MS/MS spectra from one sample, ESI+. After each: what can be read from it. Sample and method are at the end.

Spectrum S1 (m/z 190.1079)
LARGE [> 30 %] | 69.0707 [C5H9+]; 76.0402 [C2H6NO2+]
MEDIUM [10–30 %] | 79.0551 [C6H7+]; 105.9634; 115.0759 [C6H11O2+ (C2H5NO2 lost)]; 116.9668; 139.9826; 167.9778
SMALL [≤ 10 %] | 73.0655 [C4H9O+]; 97.0658 [C6H9O+ (C2H7NO3 lost)]; 121.9671; 140.9940; 166.9805; 172.0973 [C8H14NO3+ (H2O lost)]
Identity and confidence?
The ion is C8H16NO4+. RT 4.3 min.

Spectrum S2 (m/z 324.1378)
LARGE [> 30 %] | 106.0658 [C7H8N+]; 324.1382 [precursor]
MEDIUM [10–30 %] | 69.0456 [C3H5N2+]; 87.0271 [C4H7S+]; 91.0550 [C7H7+]; 114.0377 [C5H8NS+]; 128.0533 [C6H10NS+]; 147.0920 [C9H11N2+]; 160.0429 [C6H10NO2S+]; 174.0588 [C7H12NO2S+]; 175.0871 [C10H11N2O+]; 189.0698 [C7H13N2O2S+]; 307.1115 [C15H19N2O3S+ (NH3 lost)]
SMALL [≤ 10 %] | 79.0551 [C6H7+]; 100.0401 [C4H6NO2+]; 134.0602 [C8H8NO+]; 151.0871 [C8H11N2O+]; 279.1160
Which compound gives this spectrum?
The ion is C15H22N3O3S+. RT 4.6 min.

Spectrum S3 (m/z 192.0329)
LARGE [> 30 %] | 88.0400 [C3H6NO2+]; 100.0222 [C4H6NS+ (C2H4O4 lost)]; 146.0273 [C5H8NO2S+ (CH2O2 lost)]
MEDIUM [10–30 %] | 58.9959 [C2H3S+]; 86.9908 [C3H3OS+]; 105.0010 [C3H5O2S+ (C3H5NO2 lost)]; 146.0445; 192.0330 [precursor]
SMALL [≤ 10 %] | 60.0454 [C2H6NO+]; 62.0276; 68.0505; 83.0134; 86.0210; 101.0243; 122.8848; 175.0062; 181.0888
What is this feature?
C6H10NO4S+; most likely C6H9NO4S as [M+H]+. No structure assigned. Class: Carboxylic acids and derivatives. RT 1.0 min.
Ranked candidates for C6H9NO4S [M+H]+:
  2-methyl-1,3-thiazolidine-2,4-dicarboxylic acid, CC1(C(=O)O)NC(C(=O)O)CS1 (50%)
  2-(carboxymethyl)-1,3-thiazolidine-4-carboxylic acid, O=C(O)CC1NC(C(=O)O)CS1 (8%)
  2-methyl-1,3-thiazolidine-2,5-dicarboxylic acid, CC1(C(=O)O)NCC(C(=O)O)S1 (5%)
  thiomorpholine-3,5-dicarboxylic acid, O=C(O)C1CSCC(C(=O)O)N1 (4%)
  other (33%)

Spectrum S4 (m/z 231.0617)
LARGE [> 30 %] | 70.0660 [C4H8N+]; 85.0769 [C4H9N2+]; 116.0712 [C5H10NO2+]; 157.0613 [C6H9N2O3+ (C2H2O3 lost)]; 203.1031; 231.0620 [precursor]
MEDIUM [10–30 %] | 55.9353; 56.0505 [C3H6N+]; 58.0661 [C3H8N+]; 72.0817; 88.0401 [C3H6NO2+]; 102.0556 [C4H8NO2+]; 128.9514; 157.0977; 171.0768; 185.0561 [C7H9N2O4+ (CH2O2 lost)]; 196.0608; 213.0863
What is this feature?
Formula only (level 4): C8H10N2O6, [M+H]+. RT 1.3 min.

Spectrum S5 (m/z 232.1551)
LARGE [> 30 %] | 85.0292 [C4H5O2+]
MEDIUM [10–30 %] | 60.0817 [C3H10N+]; 232.1547 [precursor]
SMALL [≤ 10 %] | 173.0812 [C8H13O4+ (C3H9N lost)]
Best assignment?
The ion is C11H22NO4+. RT 4.4 min.

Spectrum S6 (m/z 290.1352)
LARGE [> 30 %] | 72.0816 [C4H10N+]; 118.0867 [C5H12NO2+]
MEDIUM [10–30 %] | 173.0558 [C6H9N2O4+]
SMALL [≤ 10 %] | 55.0551 [C4H7+]; 99.0560 [C4H7N2O+]
What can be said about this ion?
C11H20N3O6+; most likely C11H19N3O6 as [M+H]+. No structure assigned. Class: Carboxylic acids and derivatives. RT 1.1 min.

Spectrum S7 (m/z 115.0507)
LARGE [> 30 %] | 55.0188 [C3H3O+ (CH4N2O lost)]; 59.0501 [C3H7O+ (CN2O lost)]; 69.0708; 70.0660; 73.0405 [C2H5N2O+ (C2H2O lost)]; 87.0449; 115.0508 [precursor]
MEDIUM [10–30 %] | 58.0660; 69.0343; 70.0296 [C3H4NO+ (CH3NO lost)]; 72.0453 [C3H6NO+ (HNCO lost)]; 87.0562 [C3H7N2O+ (CO lost)]; 87.0923
SMALL [≤ 10 %] | 55.0553; 61.0405; 73.0654; 97.0655; 98.0237 [C4H4NO2+ (NH3 lost)]
What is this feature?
C4H7N2O2+; most likely C4H6N2O2 as [M+H]+. No structure assigned. RT 1.2 min.
Ranked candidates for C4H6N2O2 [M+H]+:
  5,6-Dihydrouracil, O=C1CCNC(=O)N1 (48%)
  3-amino-5-hydroxy-3,4-dihydropyrrol-2-one, NC1CC(O)=NC1=O (3%)
  5-hydroxy-3,4-dihydro-1H-pyrimidin-2-one, O=C1NC=C(O)CN1 (3%)
  other (46%)

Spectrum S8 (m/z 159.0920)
LARGE [> 30 %] | 132.0811 [C9H10N+ (HCN lost)]; 159.0919 [precursor]
MEDIUM [10–30 %] | 130.0656 [C9H8N+ (CH3N lost)]; 142.0654 [C10H8N+ (NH3 lost)]
SMALL [≤ 10 %] | 55.9352; 115.0545 [C9H7+ (CH4N2 lost)]; 117.0578; 118.0657 [C8H8N+ (C2H3N lost)]; 128.9511
What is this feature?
C10H11N2+; most likely C10H10N2 as [M+H]+. No structure assigned. RT 4.6 min.
Ranked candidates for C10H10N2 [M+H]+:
  1,2,3,4-tetrahydropyrrolo[2,3-b]indole, c1ccc2c3c([nH]c2c1)NCC3 (15%)
  other (85%)

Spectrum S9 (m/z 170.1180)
LARGE [> 30 %] | 55.0551 [C4H7+]; 67.0551 [C5H7+]; 79.0549 [C6H7+ (C3H9NO2 lost)]; 83.0863 [C6H11+ (C3H5NO2 lost)]; 97.0084; 97.1017 [C7H13+ (C2H3NO2 lost)]; 107.0860 [C8H11+ (CH5NO2 lost)]; 125.0964 [C8H13O+ (CH3NO lost)]; 128.9511; 146.9614; 148.0185; 170.1176 [precursor]
MEDIUM [10–30 %] | 55.9353; 57.0708 [C4H9+]; 93.0581 [C6H7N+•]; 124.1130 [C8H14N+ (CH2O2 lost)]; 130.0085; 135.0811 [C9H11O+ (H2O + NH3 lost)]
What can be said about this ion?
The ion is C9H16NO2+. RT 5.1 min.

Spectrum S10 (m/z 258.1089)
LARGE [> 30 %] | 84.0452 [C4H6NO+]; 126.0666 [C5H8N3O+]
MEDIUM [10–30 %] | 70.0660 [C4H8N+]
SMALL [≤ 10 %] | 84.0810; 85.0291 [C4H5O2+]; 89.0708; 104.1075; 128.0711; 130.0500 [C5H8NO3+]; 140.0493; 191.2101; 241.0835 [C10H13N2O5+ (NH3 lost)]; 258.1074 [precursor]
What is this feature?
C10H16N3O5+; most likely C10H15N3O5 as [M+H]+. No structure assigned. RT 1.3 min.
Ranked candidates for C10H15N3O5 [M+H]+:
  5-Methylcytidine, Cc1cn(C2OC(CO)C(O)C2O)c(=O)nc1N (25%)
  N4-methylcytidine, CNc1ccn(C2OC(CO)C(O)C2O)c(=O)n1 (5%)
  other (70%)

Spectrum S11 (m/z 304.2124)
LARGE [> 30 %] | 85.0292 [C4H5O2+]; 304.2129 [precursor]
MEDIUM [10–30 %] | 60.0817 [C3H10N+]
SMALL [≤ 10 %] | 55.0553 [C4H7+]; 65.0892; 113.0605 [C6H9O2+]; 146.0327; 247.0741; 248.8742; 270.0555
What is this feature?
Lipid: CAR 8:0;O (C15H29NO5, [M+H]+). RT 5.1 min.

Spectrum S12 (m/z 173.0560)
LARGE [> 30 %] | 70.0660 [C4H8N+]; 99.0560 [C4H7N2O+ (C2H2O3 lost)]; 116.0712
MEDIUM [10–30 %] | 56.0504 [C3H6N+]; 58.0661 [C3H8N+]; 67.0552 [C5H7+]; 102.0556 [C4H8NO2+ (C2HNO2 lost)]; 127.0505 [C5H7N2O2+ (CH2O2 lost)]; 145.0974; 173.0561 [precursor]
SMALL [≤ 10 %] | 70.0296; 81.0708; 99.0926; 109.1019; 127.0874; 137.0601; 149.9413; 155.0455
Identity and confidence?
The ion is C6H9N2O4+. May be an in-source fragment of S6. RT 1.1 min.

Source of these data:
Species: Mus musculus domesticus
MS platform: Q Exactive
Material: serum
Title: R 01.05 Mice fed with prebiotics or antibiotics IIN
